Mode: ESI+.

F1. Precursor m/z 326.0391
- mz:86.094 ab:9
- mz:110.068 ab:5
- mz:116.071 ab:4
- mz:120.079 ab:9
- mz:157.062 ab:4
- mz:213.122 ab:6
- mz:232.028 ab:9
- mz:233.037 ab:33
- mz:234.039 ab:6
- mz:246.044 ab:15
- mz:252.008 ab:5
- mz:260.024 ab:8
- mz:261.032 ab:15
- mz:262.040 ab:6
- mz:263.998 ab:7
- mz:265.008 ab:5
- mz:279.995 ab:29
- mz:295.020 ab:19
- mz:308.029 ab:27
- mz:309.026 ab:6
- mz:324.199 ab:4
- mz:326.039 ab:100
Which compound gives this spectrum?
C16H9FN3O2S+ fits the precursor and fragments; [M+H]+ of C16H8FN3O2S. Structure not assigned. Retention time: 120 s.

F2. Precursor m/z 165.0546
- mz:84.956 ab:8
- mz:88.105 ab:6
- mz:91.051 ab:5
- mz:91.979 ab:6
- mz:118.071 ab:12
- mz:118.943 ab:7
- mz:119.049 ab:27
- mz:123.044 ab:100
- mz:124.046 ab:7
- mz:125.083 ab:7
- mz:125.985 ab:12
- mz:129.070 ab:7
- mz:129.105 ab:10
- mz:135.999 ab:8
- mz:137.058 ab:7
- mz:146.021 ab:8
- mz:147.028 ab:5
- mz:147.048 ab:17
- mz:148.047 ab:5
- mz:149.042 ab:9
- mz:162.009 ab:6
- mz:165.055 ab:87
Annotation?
Fragment formulas: 123.044 C7H7O2+, 119.049 C8H7O+. Ion formula C9H9O3+; adduct and structure open. Estimated probability 1.00. Retention time: 29 s.

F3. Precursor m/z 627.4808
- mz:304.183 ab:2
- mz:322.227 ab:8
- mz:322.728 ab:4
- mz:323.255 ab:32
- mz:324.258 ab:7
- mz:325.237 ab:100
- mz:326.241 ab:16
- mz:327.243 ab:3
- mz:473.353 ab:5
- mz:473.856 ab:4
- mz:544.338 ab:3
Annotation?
Ion formula C34H68NaO8+; adduct and structure open. Class: Glycerolipids. Estimated probability 0.99. Retention time: 511 s.

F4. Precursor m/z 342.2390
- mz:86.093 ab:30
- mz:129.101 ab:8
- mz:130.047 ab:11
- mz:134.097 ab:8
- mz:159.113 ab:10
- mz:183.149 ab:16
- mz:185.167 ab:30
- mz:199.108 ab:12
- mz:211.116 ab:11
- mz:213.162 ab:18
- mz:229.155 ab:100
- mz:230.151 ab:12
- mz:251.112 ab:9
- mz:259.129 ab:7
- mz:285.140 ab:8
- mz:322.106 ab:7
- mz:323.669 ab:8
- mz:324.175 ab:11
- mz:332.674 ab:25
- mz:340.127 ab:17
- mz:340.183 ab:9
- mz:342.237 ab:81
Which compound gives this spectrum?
Peaks explained: 213.162 C16H21+, 183.149 C10H19N2O+. Ion C17H32N3O4+, likely [M+H]+ of C17H31N3O4; structure open. Estimated probability 0.96. Retention time: 163 s.
Chance of each structure for C17H31N3O4 [M+H]+: diprotin A, CCC(C)C(N)C(=O)N1CCCC1C(=O)NC(C(=O)O)C(C)CC (0.23); Leu-Pro-Ile, CCC(C)C(NC(=O)C1CCCN1C(=O)C(N)CC(C)C)C(=O)O (0.05); something else (0.72)

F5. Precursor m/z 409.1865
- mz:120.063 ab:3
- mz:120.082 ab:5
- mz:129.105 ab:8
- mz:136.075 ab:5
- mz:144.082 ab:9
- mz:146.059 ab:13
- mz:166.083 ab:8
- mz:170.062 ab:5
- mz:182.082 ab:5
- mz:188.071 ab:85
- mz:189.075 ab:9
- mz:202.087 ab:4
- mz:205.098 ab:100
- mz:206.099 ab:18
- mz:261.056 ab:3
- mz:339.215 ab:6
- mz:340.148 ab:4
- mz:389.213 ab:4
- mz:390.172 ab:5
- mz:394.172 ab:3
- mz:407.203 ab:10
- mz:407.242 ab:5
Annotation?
Ion formula C22H25N4O4+; adduct and structure open. Estimated probability 0.90. Retention time: 110 s.

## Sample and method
Sample origin: Mus musculus
Instrument: maXis
Preparation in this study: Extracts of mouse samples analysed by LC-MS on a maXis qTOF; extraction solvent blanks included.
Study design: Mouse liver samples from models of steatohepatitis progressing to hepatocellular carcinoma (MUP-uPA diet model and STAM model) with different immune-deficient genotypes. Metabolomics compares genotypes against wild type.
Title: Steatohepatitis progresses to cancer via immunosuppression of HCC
Keywords: HCC, NAFLD, NASH
Accession: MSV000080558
